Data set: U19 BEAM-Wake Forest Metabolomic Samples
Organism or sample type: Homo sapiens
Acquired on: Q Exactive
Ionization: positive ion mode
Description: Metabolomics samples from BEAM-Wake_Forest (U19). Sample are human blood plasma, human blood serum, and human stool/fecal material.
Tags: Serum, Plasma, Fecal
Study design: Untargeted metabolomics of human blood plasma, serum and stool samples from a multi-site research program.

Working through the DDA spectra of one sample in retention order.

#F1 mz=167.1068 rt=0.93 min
strong (>30%): 167.107 [C10H15O2+ (precursor)] 125.060 [C7H9O2+] 123.081 [C8H11O+] 120.081 109.065 [C7H9O+] 107.086 [C8H11+] 95.086 [C7H11+] 85.065 [C5H9O+] 84.960 81.070 [C6H9+] 79.054 [C6H7+]
medium (5-30%): 149.096 [C10H13O+] 125.096 [C8H13O+] 121.101 [C9H13+] 121.065 [C8H9O+] 111.081 [C7H11O+] 97.065 [C6H9O+] 93.070 [C7H9+]
Interpretation: Formula only (level 4): ion C10H15O2+; adduct uncertain.

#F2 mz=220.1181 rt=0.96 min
strong (>30%): 185.081 [C9H13O4+] 167.070 [C9H11O3+] 139.076 [C8H11O2+] 125.060 [C7H9O2+]
medium (5-30%): 203.092 [C9H15O5+] 176.071 167.107 157.086 [C8H13O3+] 155.107 149.060 [C9H9O2+] 143.071 [C7H11O3+] 141.055 [C7H9O3+] 134.060 121.065 [C8H9O+] 109.065 [C7H9O+] 97.065 [C6H9O+] 93.070 [C7H9+] 85.065 [C5H9O+]
Interpretation: The ion is C9H18NO5+.

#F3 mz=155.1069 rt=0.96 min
strong (>30%): 155.107 [C9H15O2+ (precursor)] 139.076 [C8H11O2+] 113.964 111.081 [C7H11O+] 99.044 [C5H7O2+] 97.065 [C6H9O+] 95.086 [C7H11+] 95.049 [C6H7O+] 93.070 [C7H9+]
medium (5-30%): 137.097 [C9H13O+] 127.076 [C7H11O2+] 111.044 [C6H7O2+] 109.101 [C8H13+] 109.065 [C7H9O+] 81.070 [C6H9+] 72.937 71.049 [C4H7O+] 67.055 [C5H7+]
Interpretation: Likely formula C9H14O2 ([M+H]+, ion C9H15O2+).
Possible structures for C9H14O2 [M+H]+ (probability): 6% 4-methyloct-3-ene-2,7-dione, CC(=O)C=C(C)CCC(C)=O | 6% 3-methyloct-3-ene-2,7-dione, CC(=O)CCC=C(C)C(C)=O | 88% other

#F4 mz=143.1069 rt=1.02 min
strong (>30%): 125.096 [C8H13O+] 107.086 [C8H11+] 85.065 [C5H9O+] 71.049 [C4H7O+]
medium (5-30%): 143.107 [C8H15O2+ (precursor)] 108.089 97.101 [C7H13+] 83.086 [C6H11+] 83.049 [C5H7O+] 81.070 [C6H9+] 73.065 [C4H9O+] 69.034 [C4H5O+] 57.070 [C4H9+] 55.055 [C4H7+]
weak (<5%): 126.100 79.054 [C6H7+] 72.053 67.055 [C5H7+]
Interpretation: The ion is C8H15O2+.

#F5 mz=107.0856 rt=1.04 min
strong (>30%): 107.086 [C8H11+ (precursor)] 105.070 91.054 [C7H7+] 79.054 [C6H7+]
medium (5-30%): 97.008 95.049 92.058 86.007 80.058 80.050 67.055 [C5H7+] 65.039 [C5H5+]
weak (<5%): 92.062 81.070 81.034 72.937 60.045 53.039
Interpretation: The ion is C8H11+.
Possible structures for C8H12O [M+H-H2O]+ (probability): 7% 2,5-dimethylcyclohexa-2,4-dien-1-ol, CC1=CC=C(C)C(O)C1 | 6% 1,5-dimethylcyclohexa-2,4-dien-1-ol, CC1=CC=CC(C)(O)C1 | 5% 1,4-dimethylcyclohexa-2,4-dien-1-ol, CC1=CCC(C)(O)C=C1 | 82% other

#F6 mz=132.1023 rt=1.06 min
strong (>30%): 86.097 [C5H12N+]
medium (5-30%): 132.102 [C6H14NO2+ (precursor)] 113.964 90.948 87.100 74.024 [C2H4NO2+] 72.937 69.070 [C5H9+]
weak (<5%): 122.020 113.060 105.070 97.029 95.049 88.039 [C3H6NO2+] 88.004 71.049 70.065 69.034
Interpretation: Likely formula C6H13NO2 ([M+H]+, ion C6H14NO2+). Class: Carboxylic acids and derivatives.
Possible structures for C6H13NO2 [M+H]+ (probability): 22% Leucine, CC(C)CC(N)C(=O)O | 12% Isoleucine, CCC(C)C(N)C(=O)O | 5% Norleucine, CCCCC(N)C(=O)O | 61% other

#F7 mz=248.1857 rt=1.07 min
strong (>30%): 185.118 [C10H17O3+] 167.107 [C10H15O2+] 85.065 [C5H9O+]
medium (5-30%): 213.112 213.076 197.118 195.102 156.102 155.107 [C9H15O2+] 149.096 [C10H13O+] 121.101 [C9H13+] 111.081 [C7H11O+] 109.065 [C7H9O+] 107.086 [C8H11+] 101.060 [C5H9O2+] 100.076 81.070 [C6H9+] 81.034 [C5H5O+]
Interpretation: The ion is C12H26NO4+.

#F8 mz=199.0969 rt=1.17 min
strong (>30%): 181.086 [C10H13O3+] 163.075 [C10H11O2+] 155.070 [C8H11O3+] 153.091 [C9H13O2+] 139.076 [C8H11O2+] 135.081 [C9H11O+] 127.039 [C6H7O3+] 125.060 [C7H9O2+] 95.049 [C6H7O+] 93.070 [C7H9+] 85.029 [C4H5O2+]
medium (5-30%): 154.087 140.047 [C7H8O3+•] 128.951 123.044 [C7H7O2+] 111.081 [C7H11O+] 109.065 [C7H9O+] 107.086 [C8H11+]
Interpretation: C10H15O4+ fits the precursor and fragments; [M+H]+ of C10H14O4. Structure not assigned.

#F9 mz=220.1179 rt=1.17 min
strong (>30%): 203.092 [C9H15O5+] 185.118 185.081 [C9H13O4+] 167.107 167.071 [C9H11O3+] 155.107 149.060 [C9H9O2+] 143.071 [C7H11O3+] 141.091 [C8H13O2+] 139.076 [C8H11O2+] 134.097 125.060 [C7H9O2+] 111.081 [C7H11O+] 97.065 [C6H9O+] 87.044 [C4H7O2+] 85.065 [C5H9O+] 81.034 [C5H5O+]
medium (5-30%): 121.065 [C8H9O+]
Interpretation: Likely formula C9H14O5 ([M+NH4]+, ion C9H18NO5+).

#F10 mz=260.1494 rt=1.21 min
strong (>30%): 132.102 [C6H14NO2+] 86.097 [C5H12N+]
medium (5-30%): 245.092 244.118 [C11H18NO5+] 227.091 209.118 198.113 [C10H16NO3+] 181.086 [C10H13O3+] 151.076 [C9H11O2+] 144.081 [C10H10N+] 143.107 [C8H15O2+] 130.050 [C5H8NO3+] 127.076 [C7H11O2+] 125.096 [C8H13O+] 99.044 [C5H7O2+] 95.049 [C6H7O+] 86.060 [C4H8NO+] 84.045 [C4H6NO+]
Interpretation: Likely formula C12H21NO5 ([M+H]+, ion C12H22NO5+). Class: Carboxylic acids and derivatives.

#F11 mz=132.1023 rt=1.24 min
strong (>30%): 86.097 [C5H12N+]
medium (5-30%): 132.102 [C6H14NO2+ (precursor)] 113.964 90.948 87.100 74.024 [C2H4NO2+] 72.937 69.070 [C5H9+]
weak (<5%): 122.020 115.076 106.992 105.070 97.028 88.039 [C3H6NO2+] 88.004 73.029 70.065 69.034 [C4H5O+]
Interpretation: Likely formula C6H13NO2 ([M+H]+, ion C6H14NO2+). Class: Carboxylic acids and derivatives.
Possible structures for C6H13NO2 [M+H]+ (probability): 22% Leucine, CC(C)CC(N)C(=O)O | 12% Isoleucine, CCC(C)C(N)C(=O)O | 5% Norleucine, CCCCC(N)C(=O)O | 61% other

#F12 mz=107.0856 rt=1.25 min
strong (>30%): 107.086 [C8H11+ (precursor)] 105.070 91.054 [C7H7+] 86.006 79.054 [C6H7+]
medium (5-30%): 97.008 96.044 95.049 92.058 81.070 [C6H9+] 81.034 80.058 80.050 78.997 77.001 67.055 [C5H7+] 60.045 53.039 [C4H5+]
Interpretation: The ion is C8H11+.

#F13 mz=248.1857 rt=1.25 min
strong (>30%): 231.113 204.102 185.118 [C10H17O3+] 176.107 167.107 [C10H15O2+] 111.081 [C7H11O+] 85.065 [C5H9O+]
medium (5-30%): 213.076 195.102 195.066 153.091 [C9H13O2+] 149.096 [C10H13O+] 139.112 [C9H15O+] 121.101 [C9H13+] 113.071 109.065 [C7H9O+] 107.086 [C8H11+] 95.086 [C7H11+]
Interpretation: Likely formula C12H22O4 ([M+NH4]+, ion C12H26NO4+).

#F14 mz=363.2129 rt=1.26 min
strong (>30%): 309.181 [C16H25N2O4+]
medium (5-30%): 345.202 [C16H29N2O6+] 327.192 [C16H27N2O5+] 310.185 263.175 [C15H23N2O2+] 241.155 [C12H21N2O3+] 200.129 [C10H18NO3+] 186.113 [C9H16NO3+] 168.102 [C9H14NO2+] 166.123 [C10H16NO+] 164.107 [C10H14NO+] 152.107 [C9H14NO+] 150.092 [C9H12NO+] 132.102 [C6H14NO2+] 86.097 [C5H12N+] 72.081 [C4H10N+]
weak (<5%): 128.107 [C7H14NO+] 70.065 [C4H8N+]
Interpretation: Likely formula C16H30N2O7 ([M+H]+, ion C16H31N2O7+).

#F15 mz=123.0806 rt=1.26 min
strong (>30%): 123.081 [C8H11O+ (precursor)] 95.086 [C7H11+] 81.070 [C6H9+] 67.055 [C5H7+]
medium (5-30%): 107.086 105.070 [C8H9+] 97.065 [C6H9O+] 96.044 95.049 [C6H7O+] 93.070 [C7H9+] 83.049 [C5H7O+] 79.054 [C6H7+] 79.018 [C5H3O+] 55.055 [C4H7+]
weak (<5%): 112.040 100.024 96.089 69.034 [C4H5O+]
Interpretation: The ion is C8H11O+.

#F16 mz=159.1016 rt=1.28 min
strong (>30%): 141.091 [C8H13O2+] 113.964 97.065 [C6H9O+]
medium (5-30%): 131.975 128.951 123.081 [C8H11O+] 98.068 95.086 [C7H11+] 81.070 [C6H9+] 72.937
weak (<5%): 142.095 141.959 135.946 113.096 99.080 90.948 55.935 55.018
Interpretation: Likely formula C8H14O3 ([M+H]+, ion C8H15O3+).
Possible structures for C8H14O3 [M+H]+ (probability): 10% 3-(oxan-2-yl)propanoic acid, O=C(O)CCC1CCCCO1 | 90% other

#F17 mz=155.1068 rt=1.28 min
strong (>30%): 155.107 [C9H15O2+ (precursor)] 99.044 [C5H7O2+] 97.065 [C6H9O+] 95.086 [C7H11+] 95.049 [C6H7O+] 67.055 [C5H7+]
medium (5-30%): 139.076 [C8H11O2+] 137.097 [C9H13O+] 137.060 127.076 [C7H11O2+] 113.964 111.081 [C7H11O+] 109.101 [C8H13+] 109.065 [C7H9O+] 93.070 [C7H9+] 81.070 [C6H9+] 72.937 69.070 [C5H9+]
Interpretation: The ion is C9H15O2+.

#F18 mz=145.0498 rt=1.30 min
strong (>30%): 99.044 [C5H7O2+]
medium (5-30%): 145.050 [C6H9O4+ (precursor)] 128.071 127.076 127.039 [C6H7O3+] 122.019 121.966 100.112 100.047 98.060 85.029 [C4H5O2+] 84.960 84.045 81.070 81.034 [C5H5O+] 71.049 [C4H7O+] 69.034 [C4H5O+] 57.034 [C3H5O+]
Interpretation: The ion is C6H9O4+. May be an in-source fragment.

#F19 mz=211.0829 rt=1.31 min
strong (>30%): 211.083 [C8H11N4O3+ (precursor)] 154.061 [C6H8N3O2+]
medium (5-30%): 169.086 149.060 126.067 [C5H8N3O+] 105.034 96.044 [C5H6NO+]
weak (<5%): 196.060 [C7H8N4O3+•] 195.102 193.931 165.091 155.065 153.091 151.076 135.081 123.081 107.086 83.061 [C4H7N2+]
Interpretation: Likely formula C8H10N4O3 ([M+H]+, ion C8H11N4O3+). Class: Imidazopyrimidines.
Possible structures for C8H10N4O3 [M+H]+ (probability): 41% 1,3,7-trimethyluric acid, Cn1c(=O)c2c(nc(O)n2C)n(C)c1=O | 12% 1,7,9-trimethyl-3H-purine-2,6,8-trione, Cn1c(=O)[nH]c2c(c1=O)n(C)c(=O)n2C | 10% 1,3,9-trimethyluric acid, Cn1c(=O)c2[nH]c(=O)n(C)c2n(C)c1=O | 37% other

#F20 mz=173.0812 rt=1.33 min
strong (>30%): 137.060 [C8H9O2+] 127.076 [C7H11O2+] 109.065 [C7H9O+] 97.065 [C6H9O+] 81.070 [C6H9+]
medium (5-30%): 173.081 [C8H13O4+ (precursor)] 156.102 155.107 155.071 [C8H11O3+] 139.076 138.064 111.081 [C7H11O+] 111.044 [C6H7O2+] 99.044 [C5H7O2+] 95.086 [C7H11+] 95.049 [C6H7O+] 93.070 [C7H9+] 85.065 [C5H9O+]
Interpretation: The ion is C8H13O4+.

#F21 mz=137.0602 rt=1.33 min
strong (>30%): 137.060 [C8H9O2+ (precursor)] 109.065 [C7H9O+] 91.054 [C7H7+] 81.070 [C6H9+]
medium (5-30%): 128.951 127.076 120.045 119.049 [C8H7O+] 111.044 [C6H7O2+] 110.068 97.065 95.049 [C6H7O+] 93.070 [C7H9+] 79.054 [C6H7+] 67.055 [C5H7+]
weak (<5%): 121.065 110.060 95.086
Interpretation: The ion is C8H9O2+.

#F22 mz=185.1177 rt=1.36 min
strong (>30%): 167.107 [C10H15O2+] 149.096 [C10H13O+] 125.096 [C8H13O+] 109.065 [C7H9O+] 107.086 [C8H11+] 85.065 [C5H9O+]
medium (5-30%): 131.086 [C10H11+] 125.060 [C7H9O2+] 123.081 [C8H11O+] 121.101 [C9H13+] 111.081 [C7H11O+] 97.101 [C7H13+] 97.065 [C6H9O+] 95.086 [C7H11+] 93.070 [C7H9+] 85.029 [C4H5O2+] 81.070 [C6H9+] 79.054 [C6H7+]
Interpretation: The ion is C10H17O3+.

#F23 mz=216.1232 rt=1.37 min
strong (>30%): 181.086 [C10H13O3+] 99.044 [C5H7O2+]
medium (5-30%): 199.097 [C10H15O4+] 182.090 163.075 [C10H11O2+] 153.091 [C9H13O2+] 139.076 [C8H11O2+] 135.081 [C9H11O+] 121.065 [C8H9O+] 111.081 [C7H11O+] 109.065 [C7H9O+] 107.086 [C8H11+] 101.060 [C5H9O2+] 97.065 [C6H9O+] 95.049 [C6H7O+] 93.070 [C7H9+] 83.049 [C5H7O+] 72.081
Interpretation: The ion is C10H18NO4+.

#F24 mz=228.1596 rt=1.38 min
strong (>30%): 165.091 [C10H13O2+] 123.081 [C8H11O+] 116.071 86.097
medium (5-30%): 212.092 211.097 193.123 [C12H17O2+] 183.066 167.107 [C10H15O2+] 166.086 [C9H12NO2+] 151.076 [C9H11O2+] 147.081 [C10H11O+] 121.101 [C9H13+] 121.065 [C8H9O+] 109.065 [C7H9O+] 107.086 [C8H11+] 85.065 [C5H9O+] 70.065
Interpretation: The ion is C12H22NO3+.

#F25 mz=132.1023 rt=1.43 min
strong (>30%): 86.097 [C5H12N+]
medium (5-30%): 132.102 [C6H14NO2+ (precursor)] 113.964 90.948 87.100 72.937 69.070 [C5H9+]
weak (<5%): 122.020 105.070 99.003 97.029 90.903 89.002 88.039 87.044 74.024 [C2H4NO2+] 72.081 69.034
Interpretation: Likely formula C6H13NO2 ([M+H]+, ion C6H14NO2+). Class: Carboxylic acids and derivatives.
Possible structures for C6H13NO2 [M+H]+ (probability): 22% Leucine, CC(C)CC(N)C(=O)O | 12% Isoleucine, CCC(C)C(N)C(=O)O | 5% Norleucine, CCCCC(N)C(=O)O | 61% other

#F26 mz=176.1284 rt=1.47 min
strong (>30%): 141.091 [C8H13O2+]
medium (5-30%): 142.095 123.081 [C8H11O+] 97.065 [C6H9O+] 95.086 [C7H11+] 81.070 [C6H9+]
weak (<5%): 159.102 128.951 125.003 124.084 113.096 106.992 105.070 99.080 98.068 87.044 85.028 [C4H5O2+] 55.018
Interpretation: Likely formula C8H14O3 ([M+NH4]+, ion C8H18NO3+).

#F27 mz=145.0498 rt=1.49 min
strong (>30%): 99.044 [C5H7O2+]
medium (5-30%): 145.050 [C6H9O4+ (precursor)] 128.071 127.076 127.039 [C6H7O3+] 122.019 121.966 100.112 100.047 98.060 85.029 [C4H5O2+] 84.960 83.049 [C5H7O+] 81.034 [C5H5O+] 71.049 [C4H7O+] 69.034 [C4H5O+] 57.034 [C3H5O+]
weak (<5%): 72.081
Interpretation: The ion is C6H9O4+.

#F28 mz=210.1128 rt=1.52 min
strong (>30%): 210.113 [C11H16NO3+ (precursor)] 149.060 [C9H9O2+] 96.044 [C5H6NO+]
medium (5-30%): 193.931 193.098 193.088 175.087 165.103 154.061 151.076 [C9H11O2+] 126.067 125.060 [C7H9O2+] 110.060 [C6H8NO+] 109.065 [C7H9O+] 105.034 [C7H5O+] 87.044 [C4H7O2+] 69.070 [C5H9+]
weak (<5%): 165.055 [C9H9O3+]
Interpretation: The ion is C11H16NO3+.

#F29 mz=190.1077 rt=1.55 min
strong (>30%): 173.081 [C8H13O4+] 155.070 [C8H11O3+] 137.060 [C8H9O2+]
medium (5-30%): 174.085 162.055 155.107 138.063 127.076 [C7H11O2+] 111.044 [C6H7O2+] 109.065 [C7H9O+] 81.070 [C6H9+] 60.045
weak (<5%): 167.977 156.074 111.081 [C7H11O+] 95.086 93.070 [C7H9+] 83.049
Interpretation: Likely formula C8H12O4 ([M+NH4]+, ion C8H16NO4+).
